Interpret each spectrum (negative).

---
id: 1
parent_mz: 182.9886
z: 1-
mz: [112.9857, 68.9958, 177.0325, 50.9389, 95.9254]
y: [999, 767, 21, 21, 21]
assignment: ["C2F3O2- loss of CHF3", "CF3-", null, null, null]
Annotation: Composition C3HF6O2-; not identified further. Likely class: Organooxygen compounds. (p = 0.92). Retention time: 12.7 min. Collision energy 37.

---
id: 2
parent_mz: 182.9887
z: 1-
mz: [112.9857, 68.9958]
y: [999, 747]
assignment: ["C2F3O2- loss of CHF3", "CF3-"]
Annotation: Composition C3HF6O2-; not identified further. (p = 0.92). Retention time: 12.3 min. Collision energy 37.

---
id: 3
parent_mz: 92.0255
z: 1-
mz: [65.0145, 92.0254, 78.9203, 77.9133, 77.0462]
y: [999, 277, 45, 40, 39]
assignment: ["C3HN2- loss of HCN", "C4H2N3- precursor", null, null, null]
Annotation: Ion C4H2N3-, likely [M-H]- of C4H3N3; structure open. (p = 0.92). Retention time: 12.5 min. Collision energy 37.
Candidates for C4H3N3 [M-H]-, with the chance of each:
  2-(aminomethylidene)propanedinitrile, N#CC(C#N)=CN (0.14)
  1H-pyrazole-3-carbonitrile, N#Cc1cc[nH]n1 (0.04)
  none of these (0.82)

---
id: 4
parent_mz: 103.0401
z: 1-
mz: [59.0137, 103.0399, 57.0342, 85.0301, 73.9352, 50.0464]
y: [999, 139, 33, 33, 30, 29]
assignment: ["C2H3O2- loss of C2H4O", "C4H7O3- precursor", null, null, null, null]
Annotation: Composition C4H7O3-; not identified further. (p = 1.00). Retention time: 12.9 min. Collision energy 37.

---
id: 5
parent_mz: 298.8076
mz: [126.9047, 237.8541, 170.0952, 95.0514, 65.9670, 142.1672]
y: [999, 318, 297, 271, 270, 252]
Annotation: No annotation. Retention time: 12.4 min. Collision energy 37.

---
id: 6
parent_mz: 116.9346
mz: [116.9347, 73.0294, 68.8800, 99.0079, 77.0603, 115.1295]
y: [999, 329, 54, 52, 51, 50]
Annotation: No confident match or formula. Retention time: 13.0 min. Collision energy 37.

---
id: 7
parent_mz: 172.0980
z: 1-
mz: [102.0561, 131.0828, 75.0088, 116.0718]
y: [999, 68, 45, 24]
assignment: ["C4H8NO2- loss of C4H6O", null, "C2H3O3- loss of C6H11N", null]
Annotation: Ion C8H14NO3-, likely [M-H]- of C8H15NO3; structure open. Likely class: Carboxylic acids and derivatives. (p = 0.98). Retention time: 12.7 min. Collision energy 37.

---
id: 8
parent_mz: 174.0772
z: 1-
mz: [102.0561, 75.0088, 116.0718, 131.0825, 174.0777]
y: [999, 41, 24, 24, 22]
assignment: ["C4H8NO2- loss of C3H4O2", "C2H3O3- loss of C5H9NO", null, null, "C7H12NO4- precursor"]
Annotation: Ion C7H12NO4-, likely [M-H]- of C7H13NO4; structure open. Likely class: Carboxylic acids and derivatives. (p = 0.98). Retention time: 13.1 min. Collision energy 37.

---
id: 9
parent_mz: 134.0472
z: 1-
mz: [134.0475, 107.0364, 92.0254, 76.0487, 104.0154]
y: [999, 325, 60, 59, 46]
assignment: ["C5H4N5- precursor", "C4H3N4- loss of HCN", "C4H2N3- loss of CH2N2", null, null]
Annotation: Composition C5H4N5-; not identified further. (p = 1.00). Retention time: 13.0 min. Collision energy 37.

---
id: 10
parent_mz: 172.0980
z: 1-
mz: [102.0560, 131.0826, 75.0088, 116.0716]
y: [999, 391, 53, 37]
assignment: ["C4H8NO2- loss of C4H6O", null, "C2H3O3- loss of C6H11N", null]
Annotation: Ion C8H14NO3-, likely [M-H]- of C8H15NO3; structure open. Likely class: Carboxylic acids and derivatives. (p = 0.96). Retention time: 12.2 min. Collision energy 37.

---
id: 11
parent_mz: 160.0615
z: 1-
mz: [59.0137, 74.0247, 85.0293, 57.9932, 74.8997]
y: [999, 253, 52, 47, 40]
assignment: ["C2H3O2-", "C2H4NO2- loss of C4H6O2", "C4H5O2- loss of C2H5NO2", "CNO2-", null]
Annotation: Composition C6H10NO4-; not identified further. (p = 1.00). Retention time: 12.8 min. Collision energy 37.

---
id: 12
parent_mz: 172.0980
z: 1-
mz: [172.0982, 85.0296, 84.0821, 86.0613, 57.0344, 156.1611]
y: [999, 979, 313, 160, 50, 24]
assignment: ["C8H14NO3- precursor", "C4H5O2- loss of C4H9NO", "C5H10N- loss of C3H4O3", "C4H8NO- loss of C4H6O2", "C3H5O-", null]
Annotation: Ion C8H14NO3-, likely [M-H]- of C8H15NO3; structure open. (p = 0.99). Retention time: 13.0 min. Collision energy 37.
Candidates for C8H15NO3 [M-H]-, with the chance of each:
  CC(C)(C(=O)O)N1CCOCC1 (0.33)
  none of these (0.67)

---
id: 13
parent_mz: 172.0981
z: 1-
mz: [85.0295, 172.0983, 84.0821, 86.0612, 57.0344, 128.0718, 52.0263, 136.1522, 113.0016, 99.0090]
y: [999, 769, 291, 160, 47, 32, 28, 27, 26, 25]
assignment: ["C4H5O2- loss of C4H9NO", "C8H14NO3- precursor", "C5H10N- loss of C3H4O3", "C4H8NO- loss of C4H6O2", "C3H5O-", null, null, null, null, null]
Annotation: Ion C8H14NO3-, likely [M-H]- of C8H15NO3; structure open. (p = 0.99). Retention time: 12.6 min. Collision energy 37.
Candidates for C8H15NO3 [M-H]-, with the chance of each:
  CC(C)(C(=O)O)N1CCOCC1 (0.33)
  none of these (0.67)

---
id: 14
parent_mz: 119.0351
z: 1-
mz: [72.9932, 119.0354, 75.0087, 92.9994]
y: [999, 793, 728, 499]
assignment: ["C2HO3- loss of C2H6O", "C4H7O4- precursor", "C2H3O3- loss of C2H4O", null]
Annotation: Composition C4H7O4-; not identified further. (p = 1.00). Retention time: 13.1 min. Collision energy 37.

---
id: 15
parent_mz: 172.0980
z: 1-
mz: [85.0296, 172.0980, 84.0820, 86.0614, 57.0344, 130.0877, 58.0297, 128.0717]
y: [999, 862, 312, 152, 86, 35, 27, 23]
assignment: ["C4H5O2- loss of C4H9NO", "C8H14NO3- precursor", "C5H10N- loss of C3H4O3", "C4H8NO- loss of C4H6O2", "C3H5O-", null, null, null]
Annotation: Ion C8H14NO3-, likely [M-H]- of C8H15NO3; structure open. (p = 0.99). Retention time: 12.2 min. Collision energy 37.
Candidates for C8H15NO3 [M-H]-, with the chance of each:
  CC(C)(C(=O)O)N1CCOCC1 (0.33)
  none of these (0.67)

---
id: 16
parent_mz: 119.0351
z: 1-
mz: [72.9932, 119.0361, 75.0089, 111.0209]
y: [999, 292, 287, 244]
assignment: ["C2HO3- loss of C2H6O", "C4H7O4- precursor", "C2H3O3- loss of C2H4O", null]
Annotation: Composition C4H7O4-; not identified further. (p = 1.00). Retention time: 12.7 min. Collision energy 37.

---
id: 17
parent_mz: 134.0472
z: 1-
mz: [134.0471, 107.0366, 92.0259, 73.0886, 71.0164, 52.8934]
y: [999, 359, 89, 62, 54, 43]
assignment: ["C5H4N5- precursor", "C4H3N4- loss of HCN", "C4H2N3- loss of CH2N2", null, null, null]
Annotation: Composition C5H4N5-; not identified further. (p = 1.00). Retention time: 12.2 min. Collision energy 37.

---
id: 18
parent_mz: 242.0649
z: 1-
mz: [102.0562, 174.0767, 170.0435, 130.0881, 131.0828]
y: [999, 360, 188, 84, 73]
assignment: ["C4H8NO2-", "C7H12NO4- loss of CHNaO2", "C5H9NNaO4- loss of C3H4O2", "C6H12NO2-", null]
Annotation: Ion C8H13NNaO6-, likely [M-H+HCOONa]- of C7H13NO4; structure open. Likely class: Carboxylic acids and derivatives. Another ion of the same compound would help confirm this. (p = 0.92). Retention time: 12.8 min. Collision energy 37.

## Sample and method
Sample origin: Mus musculus
Instrument: Thermo Q Exactive Plus Orbitrap
Treatment: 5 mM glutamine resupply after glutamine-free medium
Genotype: wild type
Material: primary hepatocytes
Time: 60 min after glutamine
This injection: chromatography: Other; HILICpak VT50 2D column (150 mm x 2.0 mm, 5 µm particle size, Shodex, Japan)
Data set: GLS2KO vs WT mouse hepatocytes
